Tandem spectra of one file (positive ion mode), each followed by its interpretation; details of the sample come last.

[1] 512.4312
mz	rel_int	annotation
200.165	100.0	C11H22NO2+
147.117	37.0	C11H15+
183.138	34.5	C11H19O2+
165.128	32.2	C11H17O+
95.086	31.5	C7H11+
81.070	30.0	C6H9+
85.065	29.5	C5H9O+
201.149	17.5	C11H21O3+
228.196	13.5	C13H26NO2+
109.101	11.1	C8H13+
Annotation: Ion formula C30H58NO5+; adduct and structure open. tR 12.0 min.

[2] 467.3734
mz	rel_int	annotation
133.101	100.0	C10H13+
467.374	98.8	precursor
151.112	88.0	C10H15O+
109.101	64.0	C8H13+
123.117	56.7	C9H15+
81.070	49.1	C6H9+
93.070	48.3	C7H9+
97.101	42.7	C7H13+
83.086	41.2	C6H11+
95.086	38.2	C7H11+
Annotation: Ion formula C28H51O5+; adduct and structure open. tR 11.4 min.

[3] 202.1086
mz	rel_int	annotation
161.082	100.0	C8H9N4+ (loss of C2H3N)
202.109	45.5	precursor
120.056	22.7	C6H6N3+ (loss of C4H6N2)
179.093	19.9
79.029	11.3	C4H3N2+
93.045	10.3	C5H5N2+
134.072	5.2	C7H8N3+ (loss of C3H4N2)
121.063	4.6
175.098	4.5	C9H11N4+ (loss of HCN)
162.090	4.4
Annotation: Ion formula C10H12N5+; adduct and structure open. tR 12.1 min.

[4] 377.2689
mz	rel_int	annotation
261.185	100.0	C17H25O2+
345.243	78.7	C22H33O3+ (loss of CH4O)
191.107	49.8	C12H15O2+
231.159	49.0	C12H23O4+
135.117	47.1	C10H15+
153.128	32.6	C10H17O+
203.143	18.0	C14H19O+
93.070	16.4	C7H9+
107.086	15.9	C8H11+
163.112	15.4	C11H15O+
Annotation: Ion formula C23H37O4+; adduct and structure open. tR 11.5 min.

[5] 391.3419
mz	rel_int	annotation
89.060	100.0
149.023	37.7
85.101	19.4	C6H13+
195.123	17.2	C8H19O5+
133.086	11.3
131.107	7.1	C7H15O2+
87.044	6.0	C4H7O2+
97.101	4.4	C7H13+
Annotation: Ion C22H47O5+, likely [M+H]+ of C22H46O5; structure open. tR 11.4 min.
Chance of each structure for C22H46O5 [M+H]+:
CCCCCCCCCCCCOCCOCCOCC(C)OCC(C)O (in silico): 0.13
CCCCCCCCCCCCOCC(C)OCC(C)OCCOCCO: 0.11
something else: 0.76

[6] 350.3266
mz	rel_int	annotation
89.060	100.0
85.101	80.7	C6H13+
151.097	59.1	C6H15O4+
333.300	21.7	C19H41O4+ (loss of NH3)
133.086	19.6
107.070	7.9	C4H11O3+
97.101	7.0	C7H13+
99.117	5.4	C7H15+
257.248	5.0	C16H33O2+ (loss of C3H11NO2)
103.076	4.8	C5H11O2+
Annotation: Ion C19H44NO4+, likely [M+NH4]+ of C19H40O4; structure open. tR 11.2 min.
Chance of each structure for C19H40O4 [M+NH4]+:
2-[2-(2-tridecoxyethoxy)ethoxy]ethanol, CCCCCCCCCCCCCOCCOCCOCCO: 0.46
2-[2-[2-(11-methyldodecoxy)ethoxy]ethoxy]ethanol, CC(C)CCCCCCCCCCOCCOCCOCCO: 0.05
CCCCCCCCCCCCOCCCOCCOCCO (in silico): 0.03
something else: 0.46

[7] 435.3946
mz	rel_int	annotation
154.123	100.0	C9H16NO+
171.149	60.2	C9H19N2O+
109.101	10.8	C8H13+
89.060	9.5
435.393	4.3	precursor
Annotation: Ion formula C27H51N2O2+; adduct and structure open. tR 11.3 min.

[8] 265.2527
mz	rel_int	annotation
265.253	100.0	precursor
95.086	41.4	C7H11+
83.086	36.1	C6H11+
247.242	34.0	C18H31+ (loss of H2O)
81.070	32.8	C6H9+
97.101	30.7	C7H13+
135.117	27.0	C10H15+
121.101	26.2	C9H13+
109.101	22.6	C8H13+
149.133	19.1	C11H17+
Annotation: Ion formula C18H33O+; adduct and structure open. tR 11.3 min.

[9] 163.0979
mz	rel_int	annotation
122.071	100.0	C6H8N3+ (loss of C2H3N)
163.098	90.7	precursor
136.087	46.1	C7H10N3+ (loss of HCN)
123.079	30.3	C6H9N3+•
82.053	29.7
81.045	29.2	C4H5N2+ (loss of C4H6N2)
97.076	14.3	C5H9N2+ (loss of C3H2N2)
140.082	12.5
95.060	11.3	C5H7N2+ (loss of C3H4N2)
Annotation: Ion formula C8H11N4+; adduct and structure open. tR 12.1 min.

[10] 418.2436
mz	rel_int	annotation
201.112	100.0	C10H17O4+
129.055	52.3	C6H9O3+
111.044	48.6	C6H7O2+
147.065	30.2	C6H11O4+
401.217	30.0	C20H33O8+ (loss of NH3)
183.102	26.8	C10H15O3+
101.060	19.6	C5H9O2+
329.160	12.3
255.158	5.8	C14H23O4+
Annotation: Formula C20H32O8, ion [M+NH4]+. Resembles (AA-BD)2 cylic (C1CCC(=O)OCCCCOC(=O)CCCCC(=O)OCCCCOC(=O)C1) but not peak for peak; possibly an isomer. tR 11.4 min.

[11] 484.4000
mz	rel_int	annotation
172.133	100.0	C9H18NO2+
173.117	64.3	C9H17O3+
109.101	58.0	C8H13+
155.107	57.0	C9H15O2+
95.086	8.3	C7H11+
119.086	7.0	C9H11+
137.096	6.8	C9H13O+
81.070	6.4	C6H9+
83.086	4.6	C6H11+
Annotation: Ion formula C28H54NO5+; adduct and structure open. tR 11.5 min.

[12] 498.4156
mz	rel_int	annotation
133.101	100.0	C10H13+
151.112	69.1	C10H15O+
481.389	60.7	C29H53O5+ (loss of NH3)
109.101	58.0	C8H13+
81.070	52.0	C6H9+
93.070	47.5	C7H9+
95.086	45.4	C7H11+
245.226	40.4	C18H29+
123.117	40.1	C9H15+
263.237	38.1	C18H31O+
Annotation: Ion C29H56NO5+, likely [M+NH4]+ of C29H52O5; structure open. tR 12.0 min.

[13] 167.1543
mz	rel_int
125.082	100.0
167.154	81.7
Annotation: Unassigned. tR 12.1 min.

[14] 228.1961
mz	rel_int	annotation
95.086	100.0	C7H11+
163.965	91.0
175.148	82.9	C13H19+ (loss of 2 H2O + NH3)
109.101	70.5	C8H13+
119.975	51.9
116.952	44.1
81.070	41.2	C6H9+
83.086	36.4	C6H11+
193.159	33.6	C13H21O+ (loss of H2O + NH3)
117.960	30.6
Annotation: Ion formula C13H26NO2+; adduct and structure open. tR 11.9 min.

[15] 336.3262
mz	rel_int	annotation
81.070	100.0	C6H9+
95.086	99.1	C7H11+
319.300	72.9	C22H39O+ (loss of NH3)
109.101	71.4	C8H13+
83.086	56.0	C6H11+
97.101	53.7	C7H13+
301.290	52.1	C22H37+ (loss of H2O + NH3)
123.117	32.5	C9H15+
133.101	31.2	C10H13+
121.101	30.6	C9H13+
Annotation: Ion C22H42NO+, likely [M+H]+ of C22H41NO; structure open. tR 11.8 min.

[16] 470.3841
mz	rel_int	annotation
95.086	100.0	C7H11+
158.118	80.7	C8H16NO2+
159.102	48.4	C8H15O3+
214.180	33.3	C12H24NO2+
141.091	33.2	C8H13O2+
161.133	21.7	C12H17+
81.070	18.0	C6H9+
109.101	15.1	C8H13+
197.190	14.6	C13H25O+
179.143	14.3	C12H19O+
Annotation: Ion formula C27H52NO5+; adduct and structure open. tR 11.3 min.

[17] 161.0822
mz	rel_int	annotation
161.082	100.0	precursor
121.064	91.6	C6H7N3+•
120.056	65.2	C6H6N3+ (loss of C2H3N)
93.045	20.0	C5H5N2+ (loss of C3H4N2)
79.029	14.8	C4H3N2+ (loss of C4H6N2)
138.066	14.3
134.071	11.6	C7H8N3+ (loss of HCN)
96.044	3.9
107.060	3.8	C6H7N2+ (loss of C2H2N2)
Annotation: Ion formula C8H9N4+; adduct and structure open. tR 12.1 min.

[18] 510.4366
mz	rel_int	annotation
89.060	100.0
133.086	49.2
493.412	17.8
85.101	17.4	C6H13+
177.113	12.9
283.175	12.2	C12H27O7+
95.086	7.1	C7H11+
97.101	7.0	C7H13+
83.086	5.8	C6H11+
299.294	5.7
Annotation: Ion C27H60NO7+, likely [M+NH4]+ of C27H56O7; structure open. tR 11.7 min.
Chance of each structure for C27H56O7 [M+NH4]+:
CCCCCCCCCCCCCCCOCCOCCOCCOCCOCCOCCO: 0.50
something else: 0.50

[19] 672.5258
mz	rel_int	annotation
89.060	100.0	C4H9O2+
133.086	63.6	C6H13O3+
177.113	13.2	C8H17O4+
459.281	9.8	C20H43O11+
87.044	9.4	C4H7O2+
Annotation: Ion C34H74NO11+, likely [M+NH4]+ of C34H70O11; structure open. Class: Organooxygen compounds. tR 11.3 min.
Chance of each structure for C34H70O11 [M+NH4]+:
CCCCCCCCCCCCCCOCCOCCOCCOCCOCCOCCOCCOCCOCCOCCO: 0.28
CCCCCCCCCCCCC(C)OCCOCCOCCOCCOCCOCCOCCOCCOCCOCCO (in silico): 0.05
something else: 0.67

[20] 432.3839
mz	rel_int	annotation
93.070	100.0	C7H9+
133.101	91.5	C10H13+
151.112	70.2	C10H15O+
168.138	32.3	C10H18NO+
282.279	19.2	C18H36NO+
110.097	15.2	C7H12N+
150.128	11.2	C10H16N+
105.070	9.9	C8H9+
91.054	9.8	C7H7+
98.097	9.2	C6H12N+
Annotation: Ion C28H50NO2+, likely [M+H]+ of C28H49NO2; structure open. tR 11.8 min.

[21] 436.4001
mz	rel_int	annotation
89.060	100.0
85.101	48.0	C6H13+
419.373	37.1	C24H51O5+ (loss of NH3)
133.086	35.1
195.123	32.1	C8H19O5+
172.134	31.4	C9H18NO2+
172.170	24.2	C10H22NO+
117.091	15.5	C6H13O2+
140.107	13.0
95.085	12.6	C7H11+
Annotation: Ion formula C24H54NO5+; adduct and structure open. tR 12.0 min.

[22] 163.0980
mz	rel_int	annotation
122.071	100.0	C6H8N3+ (loss of C2H3N)
163.098	89.4	precursor
136.087	44.5	C7H10N3+ (loss of HCN)
81.045	31.3	C4H5N2+ (loss of C4H6N2)
123.079	30.2	C6H9N3+•
82.053	29.4
97.076	16.4	C5H9N2+ (loss of C3H2N2)
140.082	12.9
95.060	11.4	C5H7N2+ (loss of C3H4N2)
Annotation: Ion formula C8H11N4+; adduct and structure open. tR 11.7 min.

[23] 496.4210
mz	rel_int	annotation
89.060	100.0
133.086	61.1
283.175	57.4	C12H27O7+
177.112	18.1
85.101	9.0	C6H13+
271.263	4.7	C17H35O2+
195.123	4.2	C8H19O5+
239.149	4.1	C10H23O6+
Annotation: Ion C26H58NO7+, likely [M+NH4]+ of C26H54O7; structure open. tR 11.3 min.
Chance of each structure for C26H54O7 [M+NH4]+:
3,6,9,12,15,18-Hexaoxadotriacontan-1-ol, CCCCCCCCCCCCCCOCCOCCOCCOCCOCCOCCO: 0.30
CCCCCCCCCCCCC(C)OCCOCCOCCOCCOCCOCCO (in silico): 0.07
something else: 0.63

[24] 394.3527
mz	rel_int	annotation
89.060	100.0
85.101	58.9	C6H13+
133.086	35.7
195.123	31.7	C8H19O5+
377.326	27.5	C21H45O5+ (loss of NH3)
97.101	12.7	C7H13+
103.075	12.4	C5H11O2+
111.117	9.8	C8H15+
301.274	8.3	C18H37O3+ (loss of C3H11NO2)
87.044	7.5	C4H7O2+
Annotation: Ion C21H48NO5+, likely [M+NH4]+ of C21H44O5; structure open. Class: Organooxygen compounds. tR 11.2 min.
Chance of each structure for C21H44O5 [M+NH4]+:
2-[2-[2-(2-tridecoxyethoxy)ethoxy]ethoxy]ethanol, CCCCCCCCCCCCCOCCOCCOCCOCCO: 0.27
CCCCCCCCCCCCOCCCOCCOCCOCCO (in silico): 0.04
something else: 0.69

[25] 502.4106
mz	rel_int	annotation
299.258	100.0	C18H35O3+
263.237	52.0	C18H31O+
281.248	46.2	C18H33O2+
109.101	42.2	C8H13+
245.227	41.7	C18H29+
95.086	36.8	C7H11+
97.101	35.4	C7H13+
83.086	32.0	C6H11+
173.117	31.4	C9H17O3+
81.070	27.7	C6H9+
Annotation: Ion formula C28H56NO6+; adduct and structure open. tR 11.7 min.

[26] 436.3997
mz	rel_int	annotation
89.060	100.0
391.342	74.0	C22H47O5+ (loss of C2H7N)
195.123	53.9	C8H19O5+
133.086	42.0
154.123	41.6	C9H16NO+
172.133	30.3	C9H18NO2+
87.044	24.8	C4H7O2+
85.101	17.2	C6H13+
436.397	16.6	precursor
137.097	14.1	C9H13O+
Annotation: Ion formula C24H54NO5+; adduct and structure open. tR 11.5 min.

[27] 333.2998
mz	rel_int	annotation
89.060	100.0
85.101	25.9	C6H13+
87.044	8.6	C4H7O2+
97.101	5.3	C7H13+
131.107	5.2	C7H15O2+
151.097	4.1	C6H15O4+
Annotation: Ion formula C19H41O4+; adduct and structure open. May be an in-source fragment. tR 11.2 min.

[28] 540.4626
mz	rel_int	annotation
242.212	100.0	C14H28NO2+
189.164	49.7	C14H21+
95.086	35.5	C7H11+
207.174	33.6	C14H23O+
97.101	25.8	C7H13+
109.101	23.9	C8H13+
81.070	21.7	C6H9+
83.086	18.7	C6H11+
225.185	15.7	C14H25O2+
133.101	15.1	C10H13+
Annotation: Best ion formula, uncertain: C32H62NO5+. tR 12.0 min.

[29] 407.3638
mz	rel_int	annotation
126.091	100.0	C7H12NO+
98.097	56.2	C6H12N+
114.091	31.8	C6H12NO+
Annotation: Ion formula C25H47N2O2+; adduct and structure open. tR 11.7 min.

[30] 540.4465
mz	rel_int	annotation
85.101	100.0	C6H13+
89.060	91.3
117.055	38.7	C5H9O3+
273.243	33.3	C16H33O3+
133.086	20.7
117.091	19.8	C6H13O2+
229.217	18.5	C14H29O2+
141.164	15.7	C10H21+
175.133	14.2	C9H19O3+
87.044	12.5	C4H7O2+
Annotation: Ion C28H62NO8+, likely [M+NH4]+ of C28H58O8; structure open. tR 11.2 min.

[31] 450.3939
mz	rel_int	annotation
186.149	100.0	C10H20NO2+
154.123	51.2	C9H16NO+
450.393	18.5	precursor
109.101	12.0	C8H13+
95.085	5.4	C7H11+
Annotation: Ion C28H52NO3+, likely [M+H]+ of C28H51NO3; structure open. tR 12.1 min.
Chance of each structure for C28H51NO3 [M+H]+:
CCCCCCCCC=CCCCCCCCC(=O)NCC1(CC(=O)OC)CCCCC1 (in silico): 0.15
something else: 0.85

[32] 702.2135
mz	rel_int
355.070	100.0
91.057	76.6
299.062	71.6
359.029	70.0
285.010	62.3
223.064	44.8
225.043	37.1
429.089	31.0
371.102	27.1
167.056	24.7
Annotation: No confident match or formula. tR 12.1 min.

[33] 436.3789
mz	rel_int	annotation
172.133	100.0	C9H18NO2+
154.123	61.6	C9H16NO+
436.377	16.4	precursor
109.101	15.5	C8H13+
95.086	13.7	C7H11+
172.169	12.4	C10H22NO+
140.107	12.4	C8H14NO+
418.367	7.0	C27H48NO2+ (loss of H2O)
137.096	6.9	C9H13O+
81.070	6.2	C6H9+
Annotation: Ion C27H50NO3+, likely [M+H]+ of C27H49NO3; structure open. tR 11.5 min.

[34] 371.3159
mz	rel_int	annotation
129.055	100.0	C6H9O3+
147.065	89.6	C6H11O4+
111.044	70.8	C6H7O2+
101.060	60.8	C5H9O2+
83.049	9.3	C5H7O+
Annotation: C22H42O4, seen as [M+H]+. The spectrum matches Di(2-ethylhexyl) adipate, C(CC)CC(CC)COC(=O)CCCCC(=O)OCC(CC)CCCC (MSI level 2). tR 12.0 min.

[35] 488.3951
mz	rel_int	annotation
299.258	100.0	C18H35O3+
95.086	74.8	C7H11+
281.248	53.7	C18H33O2+
81.070	52.3	C6H9+
263.237	51.9	C18H31O+
245.227	48.5	C18H29+
97.101	45.7	C7H13+
109.101	35.8	C8H13+
83.086	34.8	C6H11+
111.117	27.5	C8H15+
Annotation: Ion formula C27H54NO6+; adduct and structure open. tR 11.6 min.

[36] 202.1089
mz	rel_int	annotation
161.082	100.0	C8H9N4+ (loss of C2H3N)
202.109	40.4	precursor
179.093	19.7
120.056	17.9	C6H6N3+ (loss of C4H6N2)
93.045	9.6	C5H5N2+
79.029	9.0	C4H3N2+
134.071	6.2	C7H8N3+ (loss of C3H4N2)
121.064	5.4
175.098	4.0	C9H11N4+ (loss of HCN)
Annotation: Ion formula C10H12N5+; adduct and structure open. tR 11.6 min.

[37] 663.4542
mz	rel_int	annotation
495.266	100.0	C30H40O4P+
439.204	54.8	C26H32O4P+
551.329	51.8	C34H48O4P+
383.141	37.5	C22H24O4P+
607.391	31.5	C38H56O4P+ (loss of C4H8)
327.079	24.7
663.453	7.6	precursor
Annotation: [M+H]+, C42H63O4P, CC(C)(C)c1ccc(OP(=O)(Oc2ccc(C(C)(C)C)cc2C(C)(C)C)Oc2ccc(C(C)(C)C)cc2C(C)(C)C)c(C(C)(C)C)c1, Tris(2,4-di-tert-butylphenyl)phosphate [level 2]. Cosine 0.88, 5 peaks. tR 11.9 min.

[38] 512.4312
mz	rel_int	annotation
214.180	100.0	C12H24NO2+
161.133	44.1	C12H17+
95.086	36.7	C7H11+
179.143	34.5	C12H19O+
197.154	25.0	C12H21O2+
81.070	18.2	C6H9+
215.164	17.3	C12H23O3+
133.101	9.2	C10H13+
109.101	8.9	C8H13+
83.086	8.2	C6H11+
Annotation: Ion formula C30H58NO5+; adduct and structure open. tR 11.6 min.

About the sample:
Source given for the study: environmental samples
Mass spectrometer: Q Exactive
Study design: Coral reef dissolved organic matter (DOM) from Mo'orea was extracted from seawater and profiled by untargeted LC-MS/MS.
Setting: coral reef, Mo'orea
Material: seawater DOM (PPL extract)
Method: Q Exactive LC-MS/MS, PPL extract
Title: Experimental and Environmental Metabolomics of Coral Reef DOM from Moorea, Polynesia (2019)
